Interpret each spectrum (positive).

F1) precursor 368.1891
>70%: 132.0112 [C4H6NO2S+]	368.1885 [C19H30NO4S+ precursor]. 30-70%: 86.0059 [C3H4NS+]	308.1674 [C17H26NO2S+ loss of C2H4O2]	322.1830 [C18H28NO2S+ loss of CH2O2]. 10-30%: 79.0544 [C6H7+]	91.0543 [C7H7+]	93.0699 [C7H9+]	95.0854 [C7H11+]	105.0697 [C8H9+]	116.0704 [C5H10NO2+]	117.0698 [C9H9+]	119.0854 [C9H11+]	262.1621 [C16H24NS+ loss of C3H6O4].
Best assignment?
C19H30NO4S+; most likely C19H29NO4S as [M+H]+. No structure assigned. (p = 0.90). Observed at 4.2 min.

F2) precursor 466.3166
>70%: 412.2841 [C26H38NO3+ loss of 3 H2O]. 30-70%: 209.1321 [C16H17+]	319.2415 [C24H31+ loss of C2H13NO6]	337.2521 [C24H33O+ loss of C2H11NO5]. 10-30%: 76.0394 [C2H6NO2+]	105.0698 [C8H9+]	107.0854 [C8H11+]	158.0811 [C7H12NO3+ from *C(C)CCC(=O)NCC(=O)O]	159.1165 [C12H15+]	199.1481 [C15H19+]	213.1633 [C16H21+]	227.1430 [C16H19O+]	227.1786 [C17H23+]	430.2948 [C26H40NO4+ loss of 2 H2O].
Identity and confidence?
[M+H]+, C26H43NO6, CC12CCC(O)CC1CC(O)C1C2CC(O)C2(C)C(C(C)CCC(=O)NCC(=O)O)CCC12, glycocholic acid [level 2]. Belongs to Lipids and lipid-like molecules > Steroids and steroid derivatives. Observed at 4.2 min.

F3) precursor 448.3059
>70%: 412.2841 [C26H38NO3+ loss of 2 H2O]. 30-70%: 76.0395 [C2H6NO2+]	209.1323 [C16H17+]	319.2415 [C24H31+ loss of C2H11NO5]	337.2521 [C24H33O+ loss of C2H9NO4]. 10-30%: 107.0855 [C8H11+]	145.1008 [C11H13+]	157.1011 [C12H13+]	158.0811 [C7H12NO3+ from *C(C)CCC(=O)NCC(=O)O]	159.1165 [C12H15+]	199.1479 [C15H19+]	213.1636 [C16H21+]	227.1430 [C16H19O+]	430.2932.
What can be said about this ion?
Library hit: glycocholic acid; C26H43NO6; [M+H-H2O]+; CC(CCC(=O)NCC(=O)O)C1CCC2C3C(O)CC4CC(O)CCC4(C)C3CC(O)C12C. (Lipids and lipid-like molecules / Steroids and steroid derivatives). Observed at 4.2 min.

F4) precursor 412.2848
>70%: 337.2520 [C24H33O+ loss of C2H5NO2]. 30-70%: 76.0395 [C2H6NO2+]	140.1067	159.1173 [C12H15+]	161.1323 [C12H17+]	209.1321 [C16H17+]	227.1431 [C16H19O+ loss of C10H19NO2]	273.2210	319.2413 [C24H31+ loss of C2H7NO3]. 10-30%: 81.0700 [C6H9+]	107.0854 [C8H11+]	158.0813 [C7H12NO3+]	213.1641 [C16H21+ loss of C10H17NO3]	255.2113.
Which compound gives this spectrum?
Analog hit: glycodeoxycholic acid | CC(CCC(=O)NCC(=O)O)C1CCC2C3CCC4CC(O)CCC4(C)C3CC(O)C12C | [M+H-2H2O]+ | delta -2.0157 | -H2. Ion formula C26H38NO3+. The scaffold is a hypothesis. May be an in-source fragment of F2. Observed at 4.2 min.

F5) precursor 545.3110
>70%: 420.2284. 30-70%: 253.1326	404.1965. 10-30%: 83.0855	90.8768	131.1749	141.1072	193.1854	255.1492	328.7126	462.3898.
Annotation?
No annotation. Observed at 4.2 min.

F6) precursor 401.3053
>70%: 119.0491 [C8H7O+]. 10-30%: 81.0336 [C5H5O+]	91.0541 [C7H7+]	93.0700 [C7H9+]	95.0855 [C7H11+]	105.0699 [C8H9+]	347.2748	365.2838 [C26H37O+ loss of 2 H2O]	383.2939 [C26H39O2+ loss of H2O]	401.3070 [C26H41O3+ precursor]. <10%: 121.1009 [C9H13+]	145.1011 [C11H13+]	159.1165 [C12H15+]	251.1792.
What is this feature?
Composition C26H41O3+; not identified further. (p = 0.96). Observed at 4.2 min.

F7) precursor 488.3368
>70%: 428.3154 [C27H42NO3+ loss of C2H4O2]	488.3364 [C29H46NO5+ precursor]. 30-70%: 161.1323 [C12H17+]	271.2053 [C19H27O+]. 10-30%: 70.0654 [C4H8N+]	121.0647 [C8H9O+]	381.2785 [C26H37O2+ loss of C3H9NO3]	410.3048 [C27H40NO2+ loss of C2H6O3]. <10%: 100.0755 [C5H10NO+]	119.0853 [C9H11+]	161.0959 [C11H13O+]	178.1225 [C11H16NO+]	253.1951 [C19H25+]	470.3260 [C29H44NO4+ loss of H2O].
What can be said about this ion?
Composition C29H46NO5+; not identified further. Likely class: Steroids and steroid derivatives. (p = 1.00). Observed at 4.3 min.

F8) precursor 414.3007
>70%: 414.2971 [C26H40NO3+ precursor]. 30-70%: 76.0395 [C2H6NO2+]	81.0700 [C6H9+]	133.1012 [C10H13+]	158.0813 [C7H12NO3+ from *C(C)CCC(=O)NCC(=O)O]	201.1636 [C15H21+]	321.2575 [C24H33+ loss of C2H7NO3]	339.2682 [C24H35O+ loss of C2H5NO2]. 10-30%: 95.0856 [C7H11+]	105.0698 [C8H9+]	107.0856 [C8H11+]	121.1009 [C9H13+]	147.1168 [C11H15+]	215.1793 [C16H23+ loss of C10H17NO3].
What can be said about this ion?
Glycoursodeoxycholic acid, C26H43NO5, [M+H-2H2O]+, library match (level 2). SMILES CC(CCC(=O)NCC(=O)O)C1CCC2C3C(O)CC4CC(O)CCC4(C)C3CCC12C. (Lipids and lipid-like molecules / Steroids and steroid derivatives). Observed at 4.3 min.

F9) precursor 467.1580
>70%: 86.0600 [C4H8NO+]. 10-30%: 350.0785 [C17H17ClNO5+ loss of C5H11NO2]	435.1319 [C21H24ClN2O6+ loss of CH4O]. <10%: 79.0538	131.8532	137.0604	176.0347 [C9H6NO3+]	208.0606 [C10H10NO4+]	254.1024 [C12H16NO5+]	276.0435	292.9001	304.0367 [C15H11ClNO4+ loss of C7H17NO3]	354.3738.
Annotation?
C22H28ClN2O7+; most likely C22H27ClN2O7 as [M+H]+. No structure assigned. (p = 0.98). Observed at 4.3 min.

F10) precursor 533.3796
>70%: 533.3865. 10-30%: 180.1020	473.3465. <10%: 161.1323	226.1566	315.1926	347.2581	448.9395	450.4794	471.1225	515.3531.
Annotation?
Unassigned. Observed at 4.3 min.

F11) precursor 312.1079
>70%: 208.0601 [C10H10NO4+ loss of C4H8O3]. 10-30%: 148.0389 [C8H6NO2+ loss of C6H12O5]	180.0652 [C9H10NO3+ loss of C5H8O4]	312.1071 [C14H18NO7+ precursor]. <10%: 83.0857	176.0348	236.0911 [C12H14NO4+ loss of C2H4O3]	266.0657 [C12H12NO6+ loss of C2H6O].
What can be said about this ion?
Ion formula probably C14H18NO7+. (p = 0.80). Observed at 4.3 min.

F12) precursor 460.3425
>70%: 124.1119 [C8H14N+]	142.1225 [C8H16NO+]	460.3438 [C28H46NO4+ precursor]. 10-30%: 93.0700 [C7H9+]. <10%: 82.0654 [C5H8N+]	84.0815	91.0543 [C7H7+]	95.0855 [C7H11+]	96.0806 [C6H10N+]	121.9925	141.0283	238.1435 [C13H20NO3+]	239.1495.
Identity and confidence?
Composition C28H46NO4+; not identified further. (p = 0.98). Observed at 4.4 min.

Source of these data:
Organisms in the study include: Homo sapiens, Solanum lycopersicum
MS platform: Q Exactive
Extract: 70/30 methanol/water, SPE
Group: mixture percent fecal 1_fecal 2_tomato_serum: 0_75_0_25
Method: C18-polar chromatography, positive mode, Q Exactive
Material: mixture of extracts
Title: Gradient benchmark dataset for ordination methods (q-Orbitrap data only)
